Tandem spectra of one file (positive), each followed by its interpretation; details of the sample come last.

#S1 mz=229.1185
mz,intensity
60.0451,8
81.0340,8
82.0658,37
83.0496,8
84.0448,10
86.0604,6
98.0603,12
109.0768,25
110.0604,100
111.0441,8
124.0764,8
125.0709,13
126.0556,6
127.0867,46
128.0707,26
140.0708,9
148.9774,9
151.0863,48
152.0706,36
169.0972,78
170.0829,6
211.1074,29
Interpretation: Main product ions: 169.0972 C8H13N2O2+, 151.0863 C8H11N2O+, 127.0867 C6H11N2O+, 110.0604 C6H8NO+. The ion is C10H17N2O4+. Retention 73 s.
Candidates for C10H18N2O5 [M+H-H2O]+, with the chance of each: CC(=O)NC1C(O)OC(C)C(O)C1NC(C)=O: 5% | 2,4-diacetamido-2,4,6-trideoxy-altrose, CC(=O)NC1C(C)OC(O)C(NC(C)=O)C1O: 5% | other: 90%

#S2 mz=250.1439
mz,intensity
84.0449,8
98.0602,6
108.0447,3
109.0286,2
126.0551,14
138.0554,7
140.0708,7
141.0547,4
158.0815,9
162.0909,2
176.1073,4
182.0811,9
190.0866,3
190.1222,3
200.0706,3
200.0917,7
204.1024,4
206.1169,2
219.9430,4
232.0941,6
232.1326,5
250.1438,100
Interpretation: Main product ions: 182.0811 C9H12NO3+, 158.0815 C7H12NO3+, 140.0708 C7H10NO2+, 138.0554 C7H8NO2+, 126.0551 C6H8NO2+, 84.0449 C4H6NO+. The ion is C14H20NO3+. Retention 77 s.

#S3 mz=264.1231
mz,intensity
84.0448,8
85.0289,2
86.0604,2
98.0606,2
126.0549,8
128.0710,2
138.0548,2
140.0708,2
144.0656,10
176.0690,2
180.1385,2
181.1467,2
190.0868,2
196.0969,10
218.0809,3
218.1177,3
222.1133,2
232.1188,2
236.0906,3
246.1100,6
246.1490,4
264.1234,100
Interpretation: Assigned ions: 218.1177 C13H16NO2+, 218.0809 C12H12NO3+, 196.0969 C10H14NO3+, 144.0656 C6H10NO3+, 126.0549 C6H8NO2+, 84.0448 C4H6NO+. Likely formula C14H17NO4 ([M+H]+, ion C14H18NO4+). Retention 70 s.

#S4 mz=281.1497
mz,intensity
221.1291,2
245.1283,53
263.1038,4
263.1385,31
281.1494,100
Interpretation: Assigned ions: 245.1283 C14H17N2O2+, 221.1291 C12H17N2O2+. The ion is C14H21N2O4+. Retention 67 s.
Candidates for C14H20N2O4 [M+H]+, with the chance of each: NCCCC(NC(Cc1ccccc1)C(=O)O)C(=O)O: 16% | 2,5-bis(propylamino)terephthalic acid, CCCNc1cc(C(=O)O)c(NCCC)cc1C(=O)O: 9% | other: 75%

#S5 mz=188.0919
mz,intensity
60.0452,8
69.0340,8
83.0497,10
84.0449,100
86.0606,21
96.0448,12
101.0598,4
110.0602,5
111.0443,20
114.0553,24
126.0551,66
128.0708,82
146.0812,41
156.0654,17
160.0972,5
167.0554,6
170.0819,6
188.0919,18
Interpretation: Peaks explained: 146.0812 C6H12NO3+, 128.0708 C6H10NO2+, 126.0551 C6H8NO2+, 84.0449 C4H6NO+. The ion is C8H14NO4+. Retention 75 s.

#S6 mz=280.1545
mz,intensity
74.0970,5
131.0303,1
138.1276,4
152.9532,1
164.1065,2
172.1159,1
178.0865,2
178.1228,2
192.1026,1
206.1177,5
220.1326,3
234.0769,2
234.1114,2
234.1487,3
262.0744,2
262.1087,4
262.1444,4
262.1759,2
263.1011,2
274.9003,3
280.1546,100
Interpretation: The ion is C15H22NO4+. Retention 74 s.

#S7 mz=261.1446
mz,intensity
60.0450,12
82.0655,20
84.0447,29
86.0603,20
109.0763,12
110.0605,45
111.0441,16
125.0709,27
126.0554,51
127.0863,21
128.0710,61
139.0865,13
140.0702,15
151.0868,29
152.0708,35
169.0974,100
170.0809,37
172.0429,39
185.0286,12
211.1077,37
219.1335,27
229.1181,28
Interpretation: Assigned ions: 169.0974 C8H13N2O2+, 128.0710 C6H10NO2+, 126.0554 C6H8NO2+. Likely formula C11H20N2O5 ([M+H]+, ion C11H21N2O5+). Retention 67 s.

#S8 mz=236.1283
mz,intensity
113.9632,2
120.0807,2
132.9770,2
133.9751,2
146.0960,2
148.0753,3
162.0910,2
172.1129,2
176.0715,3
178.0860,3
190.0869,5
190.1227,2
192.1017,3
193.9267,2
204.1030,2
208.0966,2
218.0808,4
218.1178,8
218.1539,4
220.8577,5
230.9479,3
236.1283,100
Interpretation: Assigned ions: 218.1178 C13H16NO2+, 190.0869 C11H12NO2+, 176.0715 C10H10NO2+. The ion is C13H18NO3+. Retention 74 s.

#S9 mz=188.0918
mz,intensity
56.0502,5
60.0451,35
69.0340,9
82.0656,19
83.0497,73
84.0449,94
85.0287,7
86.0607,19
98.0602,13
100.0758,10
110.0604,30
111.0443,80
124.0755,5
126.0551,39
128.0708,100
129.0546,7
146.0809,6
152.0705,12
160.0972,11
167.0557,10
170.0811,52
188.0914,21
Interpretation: Assigned ions: 170.0811 C8H12NO3+, 128.0708 C6H10NO2+, 126.0551 C6H8NO2+, 111.0443 C6H7O2+, 84.0449 C4H6NO+, 83.0497 C5H7O+. The ion is C8H14NO4+. Retention 81 s.

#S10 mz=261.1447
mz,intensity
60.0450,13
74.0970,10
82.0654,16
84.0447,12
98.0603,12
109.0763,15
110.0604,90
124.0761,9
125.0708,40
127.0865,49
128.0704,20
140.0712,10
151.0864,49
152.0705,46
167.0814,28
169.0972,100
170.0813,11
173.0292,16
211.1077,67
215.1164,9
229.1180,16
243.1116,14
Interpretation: Fragment formulas: 211.1077 C10H15N2O3+, 169.0972 C8H13N2O2+, 110.0604 C6H8NO+. Likely formula C11H20N2O5 ([M+H]+, ion C11H21N2O5+). Retention 73 s.

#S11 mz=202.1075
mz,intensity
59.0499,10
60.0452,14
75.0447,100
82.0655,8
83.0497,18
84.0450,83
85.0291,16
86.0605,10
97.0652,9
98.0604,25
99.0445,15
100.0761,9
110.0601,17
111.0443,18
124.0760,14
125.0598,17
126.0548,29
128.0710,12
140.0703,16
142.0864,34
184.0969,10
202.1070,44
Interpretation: Assigned ions: 142.0864 C7H12NO2+, 84.0450 C4H6NO+, 75.0447 C3H7O2+. The ion is C9H16NO4+. Retention 81 s.

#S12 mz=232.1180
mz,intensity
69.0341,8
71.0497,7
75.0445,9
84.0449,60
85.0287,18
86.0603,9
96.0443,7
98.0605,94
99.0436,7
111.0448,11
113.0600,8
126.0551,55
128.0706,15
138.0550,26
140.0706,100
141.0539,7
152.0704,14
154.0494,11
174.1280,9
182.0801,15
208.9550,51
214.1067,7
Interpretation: Fragments: 140.0706 C7H10NO2+, 98.0605 C5H8NO+, 84.0449 C4H6NO+. Tentative composition C10H18NO5+. Retention 71 s.

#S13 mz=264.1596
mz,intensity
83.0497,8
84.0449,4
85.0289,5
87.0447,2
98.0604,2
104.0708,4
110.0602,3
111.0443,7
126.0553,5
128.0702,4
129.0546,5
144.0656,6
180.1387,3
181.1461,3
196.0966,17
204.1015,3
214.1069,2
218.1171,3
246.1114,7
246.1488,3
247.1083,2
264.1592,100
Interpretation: Assigned ions: 196.0966 C10H14NO3+, 144.0656 C6H10NO3+, 126.0553 C6H8NO2+, 111.0443 C6H7O2+, 85.0289 C4H5O2+, 83.0497 C5H7O+. The ion is C15H22NO3+. Retention 66 s.

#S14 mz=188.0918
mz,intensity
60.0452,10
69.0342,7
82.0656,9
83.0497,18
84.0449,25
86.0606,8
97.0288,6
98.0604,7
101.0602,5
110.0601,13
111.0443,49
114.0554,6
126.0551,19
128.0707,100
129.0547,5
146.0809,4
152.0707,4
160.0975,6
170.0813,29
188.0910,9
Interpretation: Assigned ions: 170.0813 C8H12NO3+, 128.0707 C6H10NO2+, 111.0443 C6H7O2+. The ion is C8H14NO4+. Likely class: Organooxygen compounds. May be an in-source fragment. Retention 70 s.

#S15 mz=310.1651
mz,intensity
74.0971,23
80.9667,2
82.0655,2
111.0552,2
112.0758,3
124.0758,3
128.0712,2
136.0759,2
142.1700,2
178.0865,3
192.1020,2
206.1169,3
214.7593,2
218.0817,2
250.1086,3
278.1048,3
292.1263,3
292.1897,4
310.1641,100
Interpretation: The ion is C16H24NO5+. This ion alone may not settle the call. Retention 73 s.

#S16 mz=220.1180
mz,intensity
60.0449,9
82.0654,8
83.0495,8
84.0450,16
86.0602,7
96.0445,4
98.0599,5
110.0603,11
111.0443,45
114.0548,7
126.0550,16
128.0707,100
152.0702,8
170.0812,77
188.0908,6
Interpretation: Main product ions: 170.0812 C8H12NO3+, 128.0707 C6H10NO2+, 126.0550 C6H8NO2+, 111.0443 C6H7O2+, 110.0603 C6H8NO+, 84.0450 C4H6NO+. Likely formula C9H17NO5 ([M+H]+, ion C9H18NO5+). Likely class: Organooxygen compounds. Retention 70 s.

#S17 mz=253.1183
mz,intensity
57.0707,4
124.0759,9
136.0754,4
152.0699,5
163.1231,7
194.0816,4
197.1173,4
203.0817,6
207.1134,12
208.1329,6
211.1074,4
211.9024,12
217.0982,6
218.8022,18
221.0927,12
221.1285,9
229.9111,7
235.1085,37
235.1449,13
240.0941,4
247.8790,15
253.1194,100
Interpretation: Peaks explained: 235.1085 C12H15N2O3+, 221.0927 C11H13N2O3+. The ion is C12H17N2O4+. Retention 68 s.
Candidates for C12H16N2O4 [M+H]+, with the chance of each: 3-ethyl-2,5-pyrazinedipropanoic acid, CCc1nc(CCC(=O)O)cnc1CCC(=O)O: 14% | other: 86%

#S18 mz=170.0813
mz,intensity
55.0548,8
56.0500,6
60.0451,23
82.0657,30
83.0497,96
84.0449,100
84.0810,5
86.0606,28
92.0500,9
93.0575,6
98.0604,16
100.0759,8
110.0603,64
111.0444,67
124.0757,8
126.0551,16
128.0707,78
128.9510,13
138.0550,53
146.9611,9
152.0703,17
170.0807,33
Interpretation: The ion is C8H12NO3+. May be an in-source fragment. Retention 80 s.

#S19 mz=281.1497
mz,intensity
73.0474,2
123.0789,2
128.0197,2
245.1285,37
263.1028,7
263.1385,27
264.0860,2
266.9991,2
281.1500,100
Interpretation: The ion is C14H21N2O4+. Retention 72 s.
Candidates for C14H20N2O4 [M+H]+, with the chance of each: NCCCC(NC(Cc1ccccc1)C(=O)O)C(=O)O: 16% | 2,5-bis(propylamino)terephthalic acid, CCCNc1cc(C(=O)O)c(NCCC)cc1C(=O)O: 9% | other: 75%

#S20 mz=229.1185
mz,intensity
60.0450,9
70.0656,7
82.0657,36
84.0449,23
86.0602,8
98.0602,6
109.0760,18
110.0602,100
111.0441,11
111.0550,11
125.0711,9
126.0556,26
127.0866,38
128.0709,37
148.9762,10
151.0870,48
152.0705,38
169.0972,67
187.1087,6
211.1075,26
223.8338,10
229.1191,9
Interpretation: Fragments: 169.0972 C8H13N2O2+, 152.0705 C8H10NO2+, 151.0870 C8H11N2O+, 128.0709 C6H10NO2+, 127.0866 C6H11N2O+, 110.0602 C6H8NO+. The ion is C10H17N2O4+. Retention 68 s.

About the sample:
Source given for the study: environmental samples
MS platform: Q Exactive
Preparation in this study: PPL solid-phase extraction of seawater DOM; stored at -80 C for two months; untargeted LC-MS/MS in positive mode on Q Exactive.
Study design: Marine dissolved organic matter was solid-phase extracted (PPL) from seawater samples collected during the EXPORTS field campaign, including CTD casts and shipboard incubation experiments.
Method: LC-MS/MS positive mode, Q Exactive
Setting: CTD cast seawater
Material: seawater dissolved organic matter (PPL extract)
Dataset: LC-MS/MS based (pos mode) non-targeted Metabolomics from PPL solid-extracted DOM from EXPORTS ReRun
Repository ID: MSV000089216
